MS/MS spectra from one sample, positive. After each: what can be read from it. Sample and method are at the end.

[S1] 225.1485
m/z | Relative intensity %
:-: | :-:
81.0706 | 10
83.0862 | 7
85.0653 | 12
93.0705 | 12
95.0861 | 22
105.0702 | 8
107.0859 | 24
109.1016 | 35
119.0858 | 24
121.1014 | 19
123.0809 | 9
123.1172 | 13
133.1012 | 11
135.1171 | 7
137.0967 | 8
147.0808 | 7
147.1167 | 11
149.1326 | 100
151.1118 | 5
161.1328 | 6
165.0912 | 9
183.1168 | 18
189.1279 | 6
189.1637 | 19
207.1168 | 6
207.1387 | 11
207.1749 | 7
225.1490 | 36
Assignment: Composition C13H21O3+; not identified further. Estimated probability 1.00. RT = 9.5 min.
Peak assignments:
81.0706 C6H9+
83.0862 C6H11+
85.0653 C5H9O+
93.0705 C7H9+
95.0861 C7H11+
105.0702 C8H9+
107.0859 C8H11+
109.1016 C8H13+
119.0858 C9H11+
121.1014 C9H13+
123.0809 C8H11O+
123.1172 C9H15+
133.1012 C10H13+ (loss of C3H8O3)
135.1171 C10H15+ (loss of C3H6O3)
137.0967 C9H13O+ (loss of C4H8O2)
147.0808 C10H11O+ (loss of C3H10O2)
147.1167 C11H15+ (loss of C2H6O3)
149.1326 C11H17+ (loss of C2H4O3)
151.1118 C10H15O+ (loss of C3H6O2)
161.1328 C12H17+ (loss of CH2O2 + H2O)
165.0912 C10H13O2+ (loss of C3H8O)
189.1279 C13H17O+ (loss of 2 H2O)
207.1387 C13H19O2+ (loss of H2O)
225.1490 C13H21O3+ (precursor)

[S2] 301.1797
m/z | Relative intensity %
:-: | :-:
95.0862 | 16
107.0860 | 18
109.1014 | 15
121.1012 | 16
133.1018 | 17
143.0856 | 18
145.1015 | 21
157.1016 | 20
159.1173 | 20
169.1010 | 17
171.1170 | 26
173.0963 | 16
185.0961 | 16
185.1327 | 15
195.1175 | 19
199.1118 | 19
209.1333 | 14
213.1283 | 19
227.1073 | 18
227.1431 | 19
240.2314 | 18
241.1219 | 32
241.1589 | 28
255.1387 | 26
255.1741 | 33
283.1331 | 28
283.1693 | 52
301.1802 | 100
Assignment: Composition C19H25O3+; not identified further. Estimated probability 0.98. RT = 9.5 min.
Peak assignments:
95.0862 C7H11+
107.0860 C8H11+
109.1014 C8H13+
121.1012 C9H13+
133.1018 C10H13+
143.0856 C11H11+
145.1015 C11H13+
157.1016 C12H13+
159.1173 C12H15+
169.1010 C13H13+
171.1170 C13H15+
173.0963 C12H13O+
185.0961 C13H13O+
185.1327 C14H17+
195.1175 C15H15+
199.1118 C14H15O+
209.1333 C16H17+ (loss of C3H8O3)
213.1283 C15H17O+ (loss of C4H8O2)
227.1073 C15H15O2+ (loss of C4H10O)
227.1431 C16H19O+ (loss of C3H6O2)
241.1589 C17H21O+ (loss of C2H4O2)
255.1387 C17H19O2+ (loss of C2H6O)
283.1693 C19H23O2+ (loss of H2O)
301.1802 C19H25O3+ (precursor)

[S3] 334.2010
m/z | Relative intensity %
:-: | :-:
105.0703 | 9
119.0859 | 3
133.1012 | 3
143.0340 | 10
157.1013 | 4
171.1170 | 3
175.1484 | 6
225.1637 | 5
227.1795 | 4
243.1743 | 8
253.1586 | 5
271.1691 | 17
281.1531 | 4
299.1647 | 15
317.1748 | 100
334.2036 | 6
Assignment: Likely formula C19H24O4 ([M+NH4]+, ion C19H28NO4+). Estimated probability 0.99. RT = 9.5 min.
Peak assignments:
105.0703 C8H9+
143.0340 C6H7O4+
157.1013 C12H13+
175.1484 C13H19+
225.1637 C17H21+
227.1795 C17H23+
243.1743 C17H23O+ (loss of C2H5NO3)
299.1647 C19H23O3+ (loss of H2O + NH3)
317.1748 C19H25O4+ (loss of NH3)
334.2036 C19H28NO4+ (precursor)

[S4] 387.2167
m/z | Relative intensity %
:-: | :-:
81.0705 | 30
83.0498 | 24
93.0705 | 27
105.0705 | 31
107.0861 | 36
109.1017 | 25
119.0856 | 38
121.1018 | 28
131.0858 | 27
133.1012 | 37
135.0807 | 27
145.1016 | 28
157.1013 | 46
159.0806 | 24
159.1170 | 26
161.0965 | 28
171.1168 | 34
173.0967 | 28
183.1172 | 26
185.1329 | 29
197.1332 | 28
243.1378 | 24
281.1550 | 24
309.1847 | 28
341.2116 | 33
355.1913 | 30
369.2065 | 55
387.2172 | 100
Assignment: Composition C23H31O5+; not identified further. Estimated probability 1.00. RT = 9.5 min.
Peak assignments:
81.0705 C6H9+
83.0498 C5H7O+
93.0705 C7H9+
105.0705 C8H9+
107.0861 C8H11+
109.1017 C8H13+
119.0856 C9H11+
121.1018 C9H13+
131.0858 C10H11+
133.1012 C10H13+
135.0807 C9H11O+
145.1016 C11H13+
157.1013 C12H13+
159.0806 C11H11O+
159.1170 C12H15+
161.0965 C11H13O+
171.1168 C13H15+
173.0967 C12H13O+
183.1172 C14H15+
185.1329 C14H17+
197.1332 C15H17+
281.1550 C19H21O2+
341.2116 C22H29O3+ (loss of CH2O2)
355.1913 C22H27O4+ (loss of CH4O)
369.2065 C23H29O4+ (loss of H2O)
387.2172 C23H31O5+ (precursor)

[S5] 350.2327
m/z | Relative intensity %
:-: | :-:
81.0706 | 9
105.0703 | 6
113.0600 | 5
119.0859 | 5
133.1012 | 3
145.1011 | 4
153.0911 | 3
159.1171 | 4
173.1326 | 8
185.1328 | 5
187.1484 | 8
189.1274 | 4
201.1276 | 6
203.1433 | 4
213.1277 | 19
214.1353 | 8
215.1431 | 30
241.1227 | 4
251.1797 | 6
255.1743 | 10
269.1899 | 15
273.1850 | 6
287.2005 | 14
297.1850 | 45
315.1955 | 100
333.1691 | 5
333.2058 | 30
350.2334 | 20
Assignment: Likely formula C20H28O4 ([M+NH4]+, ion C20H32NO4+). Estimated probability 0.99. RT = 9.5 min.
Peak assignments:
81.0706 C6H9+
105.0703 C8H9+
113.0600 C6H9O2+
119.0859 C9H11+
145.1011 C11H13+
173.1326 C13H17+
185.1328 C14H17+
187.1484 C14H19+
189.1274 C13H17O+
201.1276 C14H17O+
203.1433 C14H19O+
215.1431 C15H19O+
251.1797 C19H23+ (loss of CH9NO4)
255.1743 C18H23O+ (loss of C2H9NO3)
269.1899 C19H25O+ (loss of CH7NO3)
273.1850 C18H25O2+ (loss of C2H7NO2)
287.2005 C19H27O2+ (loss of CH5NO2)
297.1850 C20H25O2+ (loss of 2 H2O + NH3)
315.1955 C20H27O3+ (loss of H2O + NH3)
350.2334 C20H32NO4+ (precursor)

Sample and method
Source given for the study: environmental samples
Instrument: Q Exactive
Preparation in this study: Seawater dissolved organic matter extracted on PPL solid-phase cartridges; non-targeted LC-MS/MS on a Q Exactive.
Extract: PPL solid-phase extraction
Setting: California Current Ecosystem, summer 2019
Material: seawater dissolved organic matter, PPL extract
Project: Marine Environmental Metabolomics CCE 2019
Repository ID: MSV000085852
